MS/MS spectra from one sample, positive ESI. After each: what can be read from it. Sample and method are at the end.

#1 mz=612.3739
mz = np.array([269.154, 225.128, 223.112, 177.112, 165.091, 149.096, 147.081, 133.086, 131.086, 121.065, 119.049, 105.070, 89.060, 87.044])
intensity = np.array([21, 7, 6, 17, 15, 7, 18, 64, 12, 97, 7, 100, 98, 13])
assignment = ["C18H21O2+", "C16H17O+", "C16H15O+", "C8H17O4+", "C10H13O2+", "C10H13O+", "C10H11O+", "C6H13O3+", "C10H11+", "C8H9O+", "C8H7O+", "C8H9+", "C4H9O2+", "C4H7O2+"]
Interpretation: C32H54NO10+; most likely C32H50O10 as [M+NH4]+. No structure assigned. Confidence 0.90. tR 615 s.
Possible structures for C32H50O10 [M+NH4]+ (probability): CC(c1ccccc1)c1ccc(OCCOCCOCCOCCOCCOCCOCCOCCOCCO)cc1 (in silico), p=0.09 | OCCOCCOCCOCCOCCOCCOCCOCCOCCOc1ccccc1CCc1ccccc1 (in silico), p=0.03 | something else, p=0.88

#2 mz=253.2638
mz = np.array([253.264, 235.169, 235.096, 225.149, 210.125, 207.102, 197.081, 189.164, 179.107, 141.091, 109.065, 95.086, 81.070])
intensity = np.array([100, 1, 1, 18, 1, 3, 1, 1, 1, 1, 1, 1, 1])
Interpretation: Unknown. tR 618 s.

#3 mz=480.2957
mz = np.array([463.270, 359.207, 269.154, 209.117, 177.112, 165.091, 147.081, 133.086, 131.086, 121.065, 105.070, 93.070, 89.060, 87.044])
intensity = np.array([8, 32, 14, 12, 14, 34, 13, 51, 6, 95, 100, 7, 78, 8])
assignment = ["C26H39O7+", "C18H31O7+", "", "C12H17O3+", "", "C10H13O2+", "C10H11O+", "", "C10H11+", "C8H9O+", "C8H9+", "C7H9+", "", "C4H7O2+"]
Interpretation: Ion formula C26H42NO7+; adduct and structure open. Confidence 0.93. tR 620 s.

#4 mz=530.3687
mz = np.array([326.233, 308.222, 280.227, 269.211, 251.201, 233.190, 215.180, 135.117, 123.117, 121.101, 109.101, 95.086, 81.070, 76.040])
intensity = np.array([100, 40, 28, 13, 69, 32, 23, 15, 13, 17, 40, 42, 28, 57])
assignment = ["C18H32NO4+", "C18H30NO3+", "C17H30NO2+", "C16H29O3+", "C16H27O2+", "C16H25O+", "C16H23+", "C10H15+", "C9H15+", "C9H13+", "C8H13+", "C7H11+", "C6H9+", "C2H6NO2+"]
Interpretation: C28H52NO8+; most likely C28H51NO8 as [M+H]+. No structure assigned. Likely class: Carboxylic acids and derivatives. Confidence 0.97. tR 622 s.

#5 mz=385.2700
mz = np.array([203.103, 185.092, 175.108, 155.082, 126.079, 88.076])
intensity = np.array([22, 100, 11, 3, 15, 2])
assignment = ["C8H15N2O4+", "C8H13N2O3+", "C7H15N2O3+", "", "", ""]
Interpretation: Ion formula probably C20H37N2O5+. This ion alone may not settle the call. Confidence 0.69. tR 622 s.

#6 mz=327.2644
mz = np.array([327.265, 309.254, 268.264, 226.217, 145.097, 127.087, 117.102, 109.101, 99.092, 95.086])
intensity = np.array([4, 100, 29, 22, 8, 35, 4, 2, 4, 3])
assignment = ["C18H35N2O3+ precursor", "C18H33N2O2+", "C17H34NO+", "C14H28NO+", "C6H13N2O2+", "C6H11N2O+", "", "", "", ""]
Interpretation: C18H35N2O3+; most likely C18H34N2O3 as [M+H]+. No structure assigned. Confidence 0.77. tR 624 s.

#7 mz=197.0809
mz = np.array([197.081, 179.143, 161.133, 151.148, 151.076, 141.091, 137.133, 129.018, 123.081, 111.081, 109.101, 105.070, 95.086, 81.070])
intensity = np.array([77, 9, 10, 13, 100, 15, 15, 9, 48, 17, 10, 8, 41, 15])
assignment = ["C10H13O4+ precursor", "", "", "", "C9H11O2+", "C8H13O2+", "", "C5H5O4+", "C8H11O+", "C7H11O+", "C8H13+", "C8H9+", "C7H11+", "C6H9+"]
Interpretation: C10H13O4+; most likely C10H12O4 as [M+H]+. No structure assigned. Confidence 0.78. tR 624 s.

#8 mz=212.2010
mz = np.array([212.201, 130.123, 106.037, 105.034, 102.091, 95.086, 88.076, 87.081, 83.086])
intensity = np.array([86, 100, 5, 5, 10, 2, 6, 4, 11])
assignment = ["C13H26NO+ precursor", "C7H16NO+", "", "", "C5H12NO+", "", "C4H10NO+", "", "C6H11+"]
Interpretation: C13H26NO+; most likely C13H25NO as [M+H]+. No structure assigned. Confidence 0.96. tR 627 s.
Possible structures for C13H25NO [M+H]+ (probability): N-cyclohexylheptanamide, CCCCCCC(=O)NC1CCCCC1, p=0.33 | something else, p=0.67

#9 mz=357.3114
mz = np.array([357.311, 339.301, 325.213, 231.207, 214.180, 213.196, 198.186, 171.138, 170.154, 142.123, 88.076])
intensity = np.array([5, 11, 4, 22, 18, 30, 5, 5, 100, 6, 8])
assignment = ["C20H41N2O3+ precursor", "C20H39N2O2+", "", "C12H27N2O2+", "C12H24NO2+", "C12H25N2O+", "C12H24NO+", "C10H19O2+", "C10H20NO+", "C8H16NO+", "C4H10NO+"]
Interpretation: C20H41N2O3+; most likely C20H40N2O3 as [M+H]+. No structure assigned. Confidence 0.99. tR 631 s.

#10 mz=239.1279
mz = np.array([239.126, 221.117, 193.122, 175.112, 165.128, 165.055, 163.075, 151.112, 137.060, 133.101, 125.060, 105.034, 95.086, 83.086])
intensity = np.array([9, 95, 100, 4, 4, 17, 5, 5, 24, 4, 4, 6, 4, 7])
assignment = ["C13H19O4+ precursor", "C13H17O3+", "C12H17O2+", "C12H15O+", "C11H17O+", "", "", "", "", "C10H13+", "", "", "C7H11+", "C6H11+"]
Interpretation: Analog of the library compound (CC(C(=O)O)=C1CCC2(C)CCC(O)C(C)C2C1=O); mass difference -28.0313, -C2H4. 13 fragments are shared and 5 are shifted. Formula C13H18O4, [M+H]+. Treat the relationship as a lead only. tR 632 s.

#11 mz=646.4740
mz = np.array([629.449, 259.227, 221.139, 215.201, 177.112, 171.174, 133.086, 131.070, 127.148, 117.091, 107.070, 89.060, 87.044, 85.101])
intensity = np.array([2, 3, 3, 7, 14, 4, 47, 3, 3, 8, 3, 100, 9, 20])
assignment = ["C31H65O12+", "C15H31O3+", "C10H21O5+", "C13H27O2+", "C8H17O4+", "", "C6H13O3+", "C6H11O3+", "C9H19+", "C6H13O2+", "C4H11O3+", "C4H9O2+", "C4H7O2+", "C6H13+"]
Interpretation: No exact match. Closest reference: Polidocanol, CCCCCCCCCCCCOCCOCCOCCOCCOCCOCCOCCOCCOCCO ([M+NH4]+ 600.4681), shifted by +46.0055 (+CH2O2). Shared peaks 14, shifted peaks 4. So [M+NH4]+ of C31H64O12. Treat the relationship as a lead only. tR 634 s.

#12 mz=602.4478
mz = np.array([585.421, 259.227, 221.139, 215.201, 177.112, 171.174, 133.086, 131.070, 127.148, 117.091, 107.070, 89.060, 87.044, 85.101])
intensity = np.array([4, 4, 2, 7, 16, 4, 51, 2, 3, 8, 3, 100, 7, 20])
assignment = ["C29H61O11+", "C15H31O3+", "C10H21O5+", "C13H27O2+", "C8H17O4+", "C11H23O+", "C6H13O3+", "C6H11O3+", "C9H19+", "C6H13O2+", "C4H11O3+", "C4H9O2+", "C4H7O2+", "C6H13+"]
Interpretation: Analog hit: Polidocanol | CCCCCCCCCCCCOCCOCCOCCOCCOCCOCCOCCOCCOCCO | [M+NH4]+ | delta +1.9793 | +O -CH2. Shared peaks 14, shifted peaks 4. So [M+NH4]+ of C29H60O11. The formula is firmer than the structure. tR 636 s.

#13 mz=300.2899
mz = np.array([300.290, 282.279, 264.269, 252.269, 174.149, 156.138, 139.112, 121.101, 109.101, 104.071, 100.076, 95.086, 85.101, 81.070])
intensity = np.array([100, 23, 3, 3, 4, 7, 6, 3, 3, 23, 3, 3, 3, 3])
assignment = ["C18H38NO2+ precursor", "C18H36NO+", "C18H34N+", "C17H34N+", "C9H20NO2+", "C9H18NO+", "C9H15O+", "C9H13+", "C8H13+", "C4H10NO2+", "C5H10NO+", "C7H11+", "C6H13+", "C6H9+"]
Interpretation: C18H38NO2+; most likely C18H37NO2 as [M+H]+. No structure assigned. Confidence 0.77. tR 636 s.

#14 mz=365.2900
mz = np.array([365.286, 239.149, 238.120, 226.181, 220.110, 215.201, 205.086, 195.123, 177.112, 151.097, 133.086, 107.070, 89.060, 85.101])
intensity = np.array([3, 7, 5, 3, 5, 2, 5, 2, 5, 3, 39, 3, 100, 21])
assignment = ["C19H41O6+ precursor", "C10H23O6+", "", "", "", "", "", "", "C8H17O4+", "", "C6H13O3+", "", "C4H9O2+", "C6H13+"]
Interpretation: C19H41O6+; most likely C19H40O6 as [M+H]+. No structure assigned. Confidence 0.98. tR 640 s.
Possible structures for C19H40O6 [M+H]+ (probability): 3,6,9,12,15-Pentaoxatetracosan-1-ol, CCCCCCCCCOCCOCCOCCOCCOCCO, p=0.44 | CCCCCC(C)CCOCCOCCOCCOCCOCCO, p=0.06 | CCCCCCC(C)COCCOCCOCCOCCOCCO, p=0.04 | CC(C)CCCCCCOCCOCCOCCOCCOCCO, p=0.04 | CCC(C)CCCCCOCCOCCOCCOCCOCCO, p=0.03 | something else, p=0.39

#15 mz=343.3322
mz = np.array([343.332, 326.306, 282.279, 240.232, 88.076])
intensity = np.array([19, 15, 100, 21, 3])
assignment = ["C20H43N2O2+ precursor", "C20H40NO2+", "C18H36NO+", "C15H30NO+", ""]
Interpretation: C20H43N2O2+; most likely C20H42N2O2 as [M+H]+. No structure assigned. Confidence 0.99. tR 642 s.
Possible structures for C20H42N2O2 [M+H]+ (probability): N-[2-(2-hydroxyethylamino)ethyl]hexadecanamide, CCCCCCCCCCCCCCCC(=O)NCCNCCO, p=0.16 | CCCCCCCCCCCCCCCC(=O)N(CCN)CCO (in silico), p=0.06 | something else, p=0.78

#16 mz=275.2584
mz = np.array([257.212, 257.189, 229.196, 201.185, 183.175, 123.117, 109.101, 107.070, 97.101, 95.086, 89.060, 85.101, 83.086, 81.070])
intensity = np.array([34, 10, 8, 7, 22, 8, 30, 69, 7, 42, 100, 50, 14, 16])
assignment = ["", "", "", "C12H25O2+", "", "C9H15+", "C8H13+", "C4H11O3+", "C7H13+", "C7H11+", "", "C6H13+", "C6H11+", "C6H9+"]
Interpretation: C16H35O3+; most likely C16H34O3 as [M+H]+. No structure assigned. Confidence 0.93. tR 653 s.

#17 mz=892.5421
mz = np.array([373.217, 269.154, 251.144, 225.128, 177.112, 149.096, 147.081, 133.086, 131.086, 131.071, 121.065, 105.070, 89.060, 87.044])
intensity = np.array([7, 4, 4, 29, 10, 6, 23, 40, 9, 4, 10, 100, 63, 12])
assignment = ["C26H29O2+", "", "C18H19O+", "C16H17O+", "", "C10H13O+", "C10H11O+", "", "C10H11+", "", "C8H9O+", "C8H9+", "", "C4H7O2+"]
Interpretation: C48H78NO14+; most likely C48H74O14 as [M+NH4]+. No structure assigned. Confidence 0.94. tR 654 s.
Possible structures for C48H74O14 [M+NH4]+ (probability): CC(c1ccccc1)c1ccc(OCCOCCOCCOCCOCCOCCOCCOCCOCCOCCOCCOCCOCCO)c(C(C)c2ccccc2)c1, p=0.30 | something else, p=0.70

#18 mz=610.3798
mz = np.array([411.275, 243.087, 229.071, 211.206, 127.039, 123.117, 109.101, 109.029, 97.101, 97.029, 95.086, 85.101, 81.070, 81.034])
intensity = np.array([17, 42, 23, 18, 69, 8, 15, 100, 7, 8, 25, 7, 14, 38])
assignment = ["", "C11H15O6+", "C10H13O6+", "C14H27O+", "C6H7O3+", "C9H15+", "C8H13+", "C6H5O2+", "C7H13+", "C5H5O2+", "C7H11+", "C6H13+", "C6H9+", "C5H5O+"]
Interpretation: C29H56NO12+; most likely C29H52O12 as [M+NH4]+. No structure assigned. Confidence 0.97. tR 676 s.

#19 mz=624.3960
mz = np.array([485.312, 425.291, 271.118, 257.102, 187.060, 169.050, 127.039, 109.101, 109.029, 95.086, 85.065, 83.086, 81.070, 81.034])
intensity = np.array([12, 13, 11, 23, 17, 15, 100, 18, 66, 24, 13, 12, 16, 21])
assignment = ["", "", "C13H19O6+", "C12H17O6+", "C8H11O5+", "C8H9O4+", "C6H7O3+", "C8H13+", "C6H5O2+", "C7H11+", "C5H9O+", "C6H11+", "C6H9+", "C5H5O+"]
Interpretation: C30H58NO12+; most likely C30H54O12 as [M+NH4]+. No structure assigned. Likely class: Saccharolipids. Confidence 0.98. tR 680 s.

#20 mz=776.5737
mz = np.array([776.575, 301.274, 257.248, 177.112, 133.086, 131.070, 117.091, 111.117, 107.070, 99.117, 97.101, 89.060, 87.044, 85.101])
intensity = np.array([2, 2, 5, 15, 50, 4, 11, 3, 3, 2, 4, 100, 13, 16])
assignment = ["C38H82NO14+ precursor", "", "C16H33O2+", "C8H17O4+", "C6H13O3+", "", "C6H13O2+", "", "", "", "C7H13+", "C4H9O2+", "C4H7O2+", "C6H13+"]
Interpretation: C38H82NO14+; most likely C38H78O14 as [M+NH4]+. No structure assigned. Confidence 0.91. tR 681 s.
Possible structures for C38H78O14 [M+NH4]+ (probability): CCCCCCCCCCCCOCCOCCOCCOCCOCCOCCOCCOCCOCCOCCOCCOCCOCCO, p=0.30 | something else, p=0.70

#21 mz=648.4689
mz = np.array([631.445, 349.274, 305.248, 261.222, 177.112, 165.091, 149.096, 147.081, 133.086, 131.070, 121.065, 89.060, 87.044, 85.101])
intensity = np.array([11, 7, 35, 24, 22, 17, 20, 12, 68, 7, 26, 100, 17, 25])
assignment = ["", "C22H37O3+", "C20H33O2+", "C18H29O+", "", "C10H13O2+", "C10H13O+", "C10H11O+", "", "C6H11O3+", "C8H9O+", "", "C4H7O2+", "C6H13+"]
Interpretation: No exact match. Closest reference: Nonoxynol-9, CCCCCCCCCc1ccc(OCCOCCOCCOCCOCCOCCOCCOCCOCCO)cc1 ([M+NH4]+ 634.4525), shifted by +14.0157 (+CH2). 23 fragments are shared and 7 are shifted. Ion C34H66NO10+, neutral C34H62O10. Most simply one more CH2 (methylated form or homolog), position undetermined. tR 681 s.

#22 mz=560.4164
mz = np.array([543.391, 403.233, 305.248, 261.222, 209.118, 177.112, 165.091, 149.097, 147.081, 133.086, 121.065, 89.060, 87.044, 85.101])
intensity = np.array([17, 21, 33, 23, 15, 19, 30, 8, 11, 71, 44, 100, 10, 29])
assignment = ["C30H55O8+", "C20H35O8+", "C20H33O2+", "C18H29O+", "C12H17O3+", "", "C10H13O2+", "C10H13O+", "C10H11O+", "", "C8H9O+", "", "C4H7O2+", "C6H13+"]
Interpretation: Ion formula C30H58NO8+; adduct and structure open. Confidence 0.99. tR 684 s.

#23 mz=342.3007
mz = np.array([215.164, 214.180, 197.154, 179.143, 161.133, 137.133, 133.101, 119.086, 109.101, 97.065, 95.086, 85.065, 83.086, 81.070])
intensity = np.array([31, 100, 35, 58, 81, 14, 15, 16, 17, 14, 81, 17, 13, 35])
assignment = ["C12H23O3+", "C12H24NO2+", "C12H21O2+", "C12H19O+", "C12H17+", "C10H17+", "C10H13+", "C9H11+", "C8H13+", "C6H9O+", "C7H11+", "C5H9O+", "C6H11+", "C6H9+"]
Interpretation: Ion formula C20H40NO3+; adduct and structure open. Confidence 0.91. tR 686 s.

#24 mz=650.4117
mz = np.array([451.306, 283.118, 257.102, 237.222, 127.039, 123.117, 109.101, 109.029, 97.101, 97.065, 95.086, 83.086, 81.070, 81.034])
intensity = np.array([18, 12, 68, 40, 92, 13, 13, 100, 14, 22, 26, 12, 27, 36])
assignment = ["", "C14H19O6+", "C12H17O6+", "C16H29O+", "C6H7O3+", "C9H15+", "C8H13+", "C6H5O2+", "C7H13+", "C6H9O+", "C7H11+", "C6H11+", "C6H9+", "C5H5O+"]
Interpretation: C32H60NO12+; most likely C32H56O12 as [M+NH4]+. No structure assigned. Confidence 0.97. tR 688 s.

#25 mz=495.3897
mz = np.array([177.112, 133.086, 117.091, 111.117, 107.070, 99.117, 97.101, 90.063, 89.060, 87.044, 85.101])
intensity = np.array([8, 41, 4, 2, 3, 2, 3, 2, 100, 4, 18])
assignment = ["C8H17O4+", "C6H13O3+", "C6H13O2+", "C8H15+", "", "C7H15+", "C7H13+", "", "C4H9O2+", "C4H7O2+", "C6H13+"]
Interpretation: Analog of Laureth-5 (CCCCCCCCCCCCOCCOCCOCCOCCOCCO); mass difference +88.0524, +C4H8O2. 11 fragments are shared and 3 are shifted. Formula C26H54O8, [M+H]+. The formula is firmer than the structure. tR 688 s.

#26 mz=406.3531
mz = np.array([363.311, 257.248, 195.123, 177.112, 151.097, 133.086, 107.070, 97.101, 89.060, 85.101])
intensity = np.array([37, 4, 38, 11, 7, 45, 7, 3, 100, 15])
assignment = ["C20H43O5+", "", "C8H19O5+", "", "C6H15O4+", "", "C4H11O3+", "", "", "C6H13+"]
Interpretation: Ion formula C22H48NO5+; adduct and structure open. Confidence 0.99. tR 690 s.

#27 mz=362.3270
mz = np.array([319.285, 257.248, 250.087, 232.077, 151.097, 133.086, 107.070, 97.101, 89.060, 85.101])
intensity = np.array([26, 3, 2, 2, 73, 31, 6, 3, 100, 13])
assignment = ["C18H39O4+", "", "", "", "C6H15O4+", "", "C4H11O3+", "", "", "C6H13+"]
Interpretation: Ion formula C20H44NO4+; adduct and structure open. Likely class: Organooxygen compounds. Confidence 0.98. tR 691 s.

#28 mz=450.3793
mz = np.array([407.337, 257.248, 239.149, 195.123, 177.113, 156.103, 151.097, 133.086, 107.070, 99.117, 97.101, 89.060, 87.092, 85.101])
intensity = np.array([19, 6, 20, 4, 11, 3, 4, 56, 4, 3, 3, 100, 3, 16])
assignment = ["C22H47O6+", "C16H33O2+", "C10H23O6+", "", "", "", "", "", "C4H11O3+", "", "", "", "", "C6H13+"]
Interpretation: Ion formula C24H52NO6+; adduct and structure open. Confidence 0.98. tR 692 s.

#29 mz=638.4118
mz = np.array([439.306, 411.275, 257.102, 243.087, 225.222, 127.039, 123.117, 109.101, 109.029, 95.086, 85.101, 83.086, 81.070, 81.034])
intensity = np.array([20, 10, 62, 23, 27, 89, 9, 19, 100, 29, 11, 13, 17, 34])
assignment = ["", "", "C12H17O6+", "C11H15O6+", "C15H29O+", "C6H7O3+", "C9H15+", "C8H13+", "C6H5O2+", "C7H11+", "C6H13+", "C6H11+", "C6H9+", "C5H5O+"]
Interpretation: C31H60NO12+; most likely C31H56O12 as [M+NH4]+. No structure assigned. Confidence 0.95. tR 694 s.

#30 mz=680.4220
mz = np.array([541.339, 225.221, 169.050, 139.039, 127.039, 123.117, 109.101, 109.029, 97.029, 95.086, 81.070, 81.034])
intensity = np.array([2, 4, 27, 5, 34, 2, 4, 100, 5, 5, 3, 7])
assignment = ["", "C15H29O+", "C8H9O4+", "C7H7O3+", "C6H7O3+", "", "", "C6H5O2+", "C5H5O2+", "C7H11+", "", "C5H5O+"]
Interpretation: C33H62NO13+; most likely C33H58O13 as [M+NH4]+. No structure assigned. Confidence 0.97. tR 702 s.
Possible structures for C33H58O13 [M+NH4]+ (probability): CCCCCCCCCCCC(=O)OC1C(OCC(O)C(O)CO)OC(COC(C)=O)C(OC(C)=O)C1OC(=O)CCCCCC (in silico), p=0.13 | Ustilipid E1, CCCCCCCCCCCCCCCC(=O)OC1C(OC(C)=O)C(COC(C)=O)OC(OCC(O)C(O)CO)C1OC(=O)CC, p=0.03 | something else, p=0.84

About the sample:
Source given for the study: environmental samples
MS platform: Q Exactive
Material: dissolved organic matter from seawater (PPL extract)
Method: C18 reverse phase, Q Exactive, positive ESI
Extract: solid phase extraction (PPL), methanol
Title: Lab ETNP 2017 and 2018
